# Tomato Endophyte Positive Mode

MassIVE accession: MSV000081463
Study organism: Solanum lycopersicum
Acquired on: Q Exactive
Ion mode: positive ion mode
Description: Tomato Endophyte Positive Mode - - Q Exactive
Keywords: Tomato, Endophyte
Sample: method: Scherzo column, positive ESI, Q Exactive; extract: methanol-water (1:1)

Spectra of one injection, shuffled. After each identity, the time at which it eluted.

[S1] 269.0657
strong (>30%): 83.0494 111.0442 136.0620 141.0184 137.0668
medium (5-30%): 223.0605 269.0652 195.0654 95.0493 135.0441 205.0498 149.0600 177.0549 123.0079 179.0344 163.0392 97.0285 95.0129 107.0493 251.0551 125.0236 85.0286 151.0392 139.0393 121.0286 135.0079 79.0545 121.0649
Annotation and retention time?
Main product ions: 111.0442 C6H7O2+, 83.0494 C5H7O+. The ion is C12H13O7+. (p = 0.99). Retention time: 171 s.

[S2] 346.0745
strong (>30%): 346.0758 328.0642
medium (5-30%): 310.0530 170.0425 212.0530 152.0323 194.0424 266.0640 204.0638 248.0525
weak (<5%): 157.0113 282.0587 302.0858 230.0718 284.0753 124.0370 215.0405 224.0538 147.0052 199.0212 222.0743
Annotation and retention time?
Assigned ions: 328.0642 C11H15NNaO9+, 212.0530 C7H11NNaO5+, 170.0425 C5H9NNaO4+. Likely formula C11H17NO10 ([M+Na]+, ion C11H17NNaO10+). (p = 0.99). Retention time: 179 s.
Structure candidates for C11H17NO10 [M+Na]+, most likely first: O=C(O)C(CCNC(=O)C1OC(O)C(O)C(O)C1O)C(=O)O: 13%; NC(CCC(=O)OC(C=O)C(O)C(O)C(O)C(=O)O)C(=O)O: 5%; O=CC(NC(CCC(=O)O)C(=O)O)C(O)C(O)C(O)C(=O)O (in silico): 5%; O=C(O)CCC(NC1C(O)OC(C(=O)O)C(O)C1O)C(=O)O (in silico): 4%; other: 73%

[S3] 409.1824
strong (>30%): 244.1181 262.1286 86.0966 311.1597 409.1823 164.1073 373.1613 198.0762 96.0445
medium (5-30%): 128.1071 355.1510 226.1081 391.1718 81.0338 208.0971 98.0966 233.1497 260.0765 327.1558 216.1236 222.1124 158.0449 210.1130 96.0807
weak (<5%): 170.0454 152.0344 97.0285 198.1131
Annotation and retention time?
Peaks explained: 262.1286 C11H20NO6+, 244.1181 C11H18NO5+. Likely formula C16H28N2O10 ([M+H]+, ion C16H29N2O10+). (p = 0.97). Retention time: 170 s.
Structure candidates for C16H28N2O10 [M+H]+, most likely first: N-(1-deoxyfructos-1-yl)-isoleucyl-aspartate, CCC(C)C(NCC1(O)OCC(O)C(O)C1O)C(=O)NC(CC(=O)O)C(=O)O: 9%; CC(C)CC(NC(=O)C1OC(O)C(O)C(O)C1O)C(=O)NC(C(=O)O)C(C)O (in silico): 6%; other: 85%

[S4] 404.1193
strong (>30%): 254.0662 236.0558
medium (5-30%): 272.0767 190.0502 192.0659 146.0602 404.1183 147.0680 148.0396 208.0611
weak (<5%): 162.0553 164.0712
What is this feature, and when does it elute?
Ion formula probably C16H22NO11+. (p = 0.87). Retention time: 191 s.

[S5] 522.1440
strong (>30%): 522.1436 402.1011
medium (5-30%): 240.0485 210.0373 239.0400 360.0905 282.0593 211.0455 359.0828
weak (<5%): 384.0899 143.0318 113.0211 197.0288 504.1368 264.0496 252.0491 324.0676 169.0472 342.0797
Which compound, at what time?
Fragments: 504.1368 C23H16F2N9O3+, 282.0593 C14H6F2N5+. Formula only (level 4): C23H17F2N9O4, [M+H]+. Retention time: 215 s.

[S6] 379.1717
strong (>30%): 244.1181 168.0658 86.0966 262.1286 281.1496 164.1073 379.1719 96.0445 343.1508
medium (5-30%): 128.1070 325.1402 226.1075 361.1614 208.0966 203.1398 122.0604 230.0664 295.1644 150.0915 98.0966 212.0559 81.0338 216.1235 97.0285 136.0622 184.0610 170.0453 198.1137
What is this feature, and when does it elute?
Fragments: 281.1496 C14H21N2O4+, 262.1286 C11H20NO6+, 244.1181 C11H18NO5+, 168.0658 C8H10NO3+, 164.1073 C10H14NO+, 86.0966 C5H12N+. Likely formula C15H26N2O9 ([M+H]+, ion C15H27N2O9+). (p = 0.97). Retention time: 211 s.

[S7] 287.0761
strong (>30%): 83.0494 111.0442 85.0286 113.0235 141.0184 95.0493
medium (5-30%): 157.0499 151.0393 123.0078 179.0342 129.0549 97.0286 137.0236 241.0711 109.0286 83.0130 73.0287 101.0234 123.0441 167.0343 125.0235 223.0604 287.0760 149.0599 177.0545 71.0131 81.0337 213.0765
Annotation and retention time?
Fragments: 111.0442 C6H7O2+, 85.0286 C4H5O2+, 83.0494 C5H7O+. Ion formula probably C12H15O8+. (p = 0.78). Retention time: 168 s.

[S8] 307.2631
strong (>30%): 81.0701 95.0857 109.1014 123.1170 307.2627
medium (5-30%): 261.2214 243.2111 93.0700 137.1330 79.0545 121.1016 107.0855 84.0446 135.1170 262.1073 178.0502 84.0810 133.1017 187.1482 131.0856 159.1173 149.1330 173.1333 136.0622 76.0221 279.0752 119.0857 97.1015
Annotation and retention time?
Peaks explained: 261.2214 C18H29O+, 243.2111 C18H27+, 123.1170 C9H15+, 109.1014 C8H13+, 95.0857 C7H11+, 81.0701 C6H9+. FA 18:3 ethyl ester, C20H34O2, [M+H]+ (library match). Retention time: 212 s.

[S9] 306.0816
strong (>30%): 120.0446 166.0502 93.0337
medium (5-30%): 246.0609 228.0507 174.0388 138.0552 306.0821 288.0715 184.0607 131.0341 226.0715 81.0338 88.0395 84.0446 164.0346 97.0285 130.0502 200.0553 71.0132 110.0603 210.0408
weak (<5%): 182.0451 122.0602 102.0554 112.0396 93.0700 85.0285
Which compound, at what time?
Ion formula probably C11H16NO9+. This ion alone may not settle the call. (p = 0.68). Retention time: 165 s.
